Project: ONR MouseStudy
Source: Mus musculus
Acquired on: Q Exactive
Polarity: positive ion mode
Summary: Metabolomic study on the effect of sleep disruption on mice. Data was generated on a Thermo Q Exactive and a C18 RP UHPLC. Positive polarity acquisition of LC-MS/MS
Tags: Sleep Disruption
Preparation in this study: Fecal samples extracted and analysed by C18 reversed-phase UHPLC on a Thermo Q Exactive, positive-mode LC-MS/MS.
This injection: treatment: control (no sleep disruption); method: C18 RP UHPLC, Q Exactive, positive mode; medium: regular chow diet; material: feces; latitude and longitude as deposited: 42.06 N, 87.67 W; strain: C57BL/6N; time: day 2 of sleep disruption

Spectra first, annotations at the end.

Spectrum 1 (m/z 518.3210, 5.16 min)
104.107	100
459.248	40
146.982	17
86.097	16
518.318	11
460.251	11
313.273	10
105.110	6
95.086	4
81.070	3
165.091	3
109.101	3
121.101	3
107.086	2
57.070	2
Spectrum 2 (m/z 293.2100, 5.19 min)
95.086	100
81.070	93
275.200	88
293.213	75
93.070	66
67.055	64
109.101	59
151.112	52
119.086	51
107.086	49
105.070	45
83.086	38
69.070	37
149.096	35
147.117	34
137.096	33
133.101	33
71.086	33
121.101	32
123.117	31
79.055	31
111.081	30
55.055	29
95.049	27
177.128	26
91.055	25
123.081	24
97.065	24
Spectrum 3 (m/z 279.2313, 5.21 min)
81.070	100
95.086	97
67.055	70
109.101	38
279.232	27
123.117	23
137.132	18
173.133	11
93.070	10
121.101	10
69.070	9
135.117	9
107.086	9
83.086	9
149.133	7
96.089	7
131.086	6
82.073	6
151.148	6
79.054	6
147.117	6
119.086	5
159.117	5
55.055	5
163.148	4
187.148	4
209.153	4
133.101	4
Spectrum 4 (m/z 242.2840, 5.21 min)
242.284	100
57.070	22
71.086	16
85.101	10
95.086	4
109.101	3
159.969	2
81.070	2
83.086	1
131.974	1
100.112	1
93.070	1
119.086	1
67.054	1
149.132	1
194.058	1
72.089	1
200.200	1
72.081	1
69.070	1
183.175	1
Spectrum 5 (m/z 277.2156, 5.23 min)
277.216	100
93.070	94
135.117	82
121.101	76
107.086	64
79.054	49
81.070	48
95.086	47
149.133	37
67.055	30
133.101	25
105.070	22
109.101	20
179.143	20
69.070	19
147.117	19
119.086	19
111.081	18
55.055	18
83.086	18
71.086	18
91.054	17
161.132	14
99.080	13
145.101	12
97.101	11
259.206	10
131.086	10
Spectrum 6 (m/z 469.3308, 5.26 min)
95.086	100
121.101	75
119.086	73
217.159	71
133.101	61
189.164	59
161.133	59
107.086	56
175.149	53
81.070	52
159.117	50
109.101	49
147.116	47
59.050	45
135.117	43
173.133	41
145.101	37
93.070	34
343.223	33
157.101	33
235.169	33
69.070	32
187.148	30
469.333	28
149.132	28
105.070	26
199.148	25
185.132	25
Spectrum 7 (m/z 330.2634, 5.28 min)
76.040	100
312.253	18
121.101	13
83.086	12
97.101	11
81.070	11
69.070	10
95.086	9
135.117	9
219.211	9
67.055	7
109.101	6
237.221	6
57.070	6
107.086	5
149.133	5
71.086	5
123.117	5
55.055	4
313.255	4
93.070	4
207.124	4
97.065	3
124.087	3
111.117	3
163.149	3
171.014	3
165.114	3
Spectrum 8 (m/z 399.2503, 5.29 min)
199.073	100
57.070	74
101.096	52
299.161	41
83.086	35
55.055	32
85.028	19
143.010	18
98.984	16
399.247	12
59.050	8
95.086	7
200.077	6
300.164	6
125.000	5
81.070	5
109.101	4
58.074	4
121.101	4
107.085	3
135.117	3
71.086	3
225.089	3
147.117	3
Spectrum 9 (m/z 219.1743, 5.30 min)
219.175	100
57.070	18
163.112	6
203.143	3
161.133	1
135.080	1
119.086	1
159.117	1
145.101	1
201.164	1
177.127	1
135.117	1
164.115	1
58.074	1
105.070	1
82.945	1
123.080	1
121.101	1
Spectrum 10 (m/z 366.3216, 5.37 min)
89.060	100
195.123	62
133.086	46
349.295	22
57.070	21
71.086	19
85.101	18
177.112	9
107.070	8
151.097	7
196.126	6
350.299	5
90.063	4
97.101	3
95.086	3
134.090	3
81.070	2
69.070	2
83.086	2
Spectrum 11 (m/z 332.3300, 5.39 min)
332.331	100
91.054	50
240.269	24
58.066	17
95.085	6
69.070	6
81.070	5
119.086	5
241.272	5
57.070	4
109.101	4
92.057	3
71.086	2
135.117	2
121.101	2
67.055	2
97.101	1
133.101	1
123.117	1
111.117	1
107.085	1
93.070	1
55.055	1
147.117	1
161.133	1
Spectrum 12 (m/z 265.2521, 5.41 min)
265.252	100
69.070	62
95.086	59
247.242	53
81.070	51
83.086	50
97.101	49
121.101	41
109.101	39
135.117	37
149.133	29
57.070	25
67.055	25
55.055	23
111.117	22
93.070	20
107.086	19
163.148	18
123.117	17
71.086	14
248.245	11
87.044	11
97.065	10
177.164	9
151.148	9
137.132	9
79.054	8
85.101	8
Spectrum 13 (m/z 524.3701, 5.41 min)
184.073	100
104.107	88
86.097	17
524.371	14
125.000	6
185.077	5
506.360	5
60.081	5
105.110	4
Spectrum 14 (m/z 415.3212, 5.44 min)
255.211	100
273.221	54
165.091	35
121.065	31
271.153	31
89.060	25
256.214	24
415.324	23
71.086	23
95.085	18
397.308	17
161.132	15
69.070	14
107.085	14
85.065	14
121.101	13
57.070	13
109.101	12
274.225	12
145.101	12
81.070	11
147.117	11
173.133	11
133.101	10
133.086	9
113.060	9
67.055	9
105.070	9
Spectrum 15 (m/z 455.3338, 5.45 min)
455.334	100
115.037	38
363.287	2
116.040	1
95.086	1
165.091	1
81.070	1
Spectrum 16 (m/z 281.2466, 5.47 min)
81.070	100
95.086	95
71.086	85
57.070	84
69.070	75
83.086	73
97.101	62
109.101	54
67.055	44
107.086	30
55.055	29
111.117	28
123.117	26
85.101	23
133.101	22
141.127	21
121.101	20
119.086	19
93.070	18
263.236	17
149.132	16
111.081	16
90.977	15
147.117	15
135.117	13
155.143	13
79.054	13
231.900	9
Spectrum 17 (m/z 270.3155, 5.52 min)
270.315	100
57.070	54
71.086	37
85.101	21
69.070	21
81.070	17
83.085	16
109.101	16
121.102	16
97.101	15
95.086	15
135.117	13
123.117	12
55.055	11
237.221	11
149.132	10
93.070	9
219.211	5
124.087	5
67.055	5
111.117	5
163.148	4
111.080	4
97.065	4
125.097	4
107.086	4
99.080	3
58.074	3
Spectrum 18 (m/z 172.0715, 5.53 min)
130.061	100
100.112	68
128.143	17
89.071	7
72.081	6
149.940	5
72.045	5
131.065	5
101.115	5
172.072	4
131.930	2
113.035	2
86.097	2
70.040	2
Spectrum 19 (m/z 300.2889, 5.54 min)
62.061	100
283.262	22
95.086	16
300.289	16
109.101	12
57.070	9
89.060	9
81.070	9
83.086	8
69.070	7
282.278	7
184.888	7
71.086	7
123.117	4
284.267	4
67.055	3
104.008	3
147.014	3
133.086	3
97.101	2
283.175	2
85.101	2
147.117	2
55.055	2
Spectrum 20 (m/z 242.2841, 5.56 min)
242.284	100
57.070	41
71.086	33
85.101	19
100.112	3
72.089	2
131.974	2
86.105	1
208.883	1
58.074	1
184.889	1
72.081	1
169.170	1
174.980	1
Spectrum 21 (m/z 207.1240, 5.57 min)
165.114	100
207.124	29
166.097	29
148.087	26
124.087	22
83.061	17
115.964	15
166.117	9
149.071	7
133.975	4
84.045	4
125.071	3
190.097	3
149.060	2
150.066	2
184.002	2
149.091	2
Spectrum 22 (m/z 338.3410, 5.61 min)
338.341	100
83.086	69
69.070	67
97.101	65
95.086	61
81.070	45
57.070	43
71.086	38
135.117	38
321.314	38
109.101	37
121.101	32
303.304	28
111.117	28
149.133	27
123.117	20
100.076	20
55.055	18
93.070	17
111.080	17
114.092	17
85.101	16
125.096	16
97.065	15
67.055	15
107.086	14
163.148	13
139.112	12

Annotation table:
1 (518.3210): Lipid LPC 16:0 (C24H50NO7P, [M+Na]+), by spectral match.
2 (293.2100): Composition C18H29O3+; not identified further.
3 (279.2313): Composition C18H31O2+; not identified further.
4 (242.2840): Composition C16H36N+; not identified further.
5 (277.2156): Composition C18H29O2+; not identified further.
6 (469.3308): Composition C30H45O4+; not identified further.
7 (330.2634): Putatively 3-hydroxyhexadecanoyl glycine (C18H35NO4, [M+H]+): CCCCCCCCCCCCCC(O)CC(=O)NCC(=O)O Chain isomers are possible.
8 (399.2503): Best structure, with high confidence: Tri(butoxyethyl)phosphate, CCCCOCCOP(=O)(OCCOCCCC)OCCOCCCC (C18H39O7P, [M+H]+). Class: Organic phosphoric acids and derivatives.
Possible structures for C18H39O7P [M+H]+ (probability): Tri(butoxyethyl)phosphate, CCCCOCCOP(=O)(OCCOCCCC)OCCOCCCC: 95% | something else: 5%
9 (219.1743): Composition C15H23O+; not identified further.
10 (366.3216): C19H44NO5+; most likely C19H40O5 as [M+NH4]+. No structure assigned.
Possible structures for C19H40O5 [M+NH4]+ (probability): 2-[2-[2-(2-undecoxyethoxy)ethoxy]ethoxy]ethanol, CCCCCCCCCCCOCCOCCOCCOCCO: 49% | something else: 51%
11 (332.3300): [M]+ of C23H42N: Benzyl-dimethyl-tetradecylammonium, CCCCCCCCCCCCCC[N+](C)(C)Cc1ccccc1, or an isomer much like it.
Possible structures for C23H42N [M]+ (probability): Benzyl-dimethyl-tetradecylammonium, CCCCCCCCCCCCCC[N+](C)(C)Cc1ccccc1: 95% | something else: 5%
12 (265.2521): Composition C18H33O+; not identified further.
13 (524.3701): Fragments are those of a lysophosphatidylcholine. Mass fits LPC 18:0, C26H54NO7P, as [M+H]+. Branching and the place of the chain on the backbone are not determined.
14 (415.3212): Composition C27H43O3+; not identified further.
15 (455.3338): C24H48NaO6+; most likely C24H48O6 as [M+Na]+. No structure assigned.
16 (281.2466): Composition C18H33O2+; not identified further.
17 (270.3155): Composition C18H40N+; not identified further.
18 (172.0715): C6H10N3O3+; most likely C6H9N3O3 as [M+H]+. No structure assigned.
Possible structures for C6H9N3O3 [M+H]+ (probability): 1-[2-(nitromethylidene)imidazolidin-1-yl]ethanone, CC(=O)N1CCNC1=C[N+](=O)[O-]: 11% | something else: 89%
19 (300.2889): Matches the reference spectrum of Palmitoylethanolamide. Formula C18H37NO2, ion [M+H]+, structure CCCCCCCCCCCCCCCC(=O)NCCO. Shorthand NAE 16:0. Chain isomers are possible.
20 (242.2841): Composition C16H36N+; not identified further.
21 (207.1240): C10H15N4O+; most likely C10H14N4O as [M+H]+. No structure assigned.
22 (338.3410): Composition C22H44NO+; not identified further.
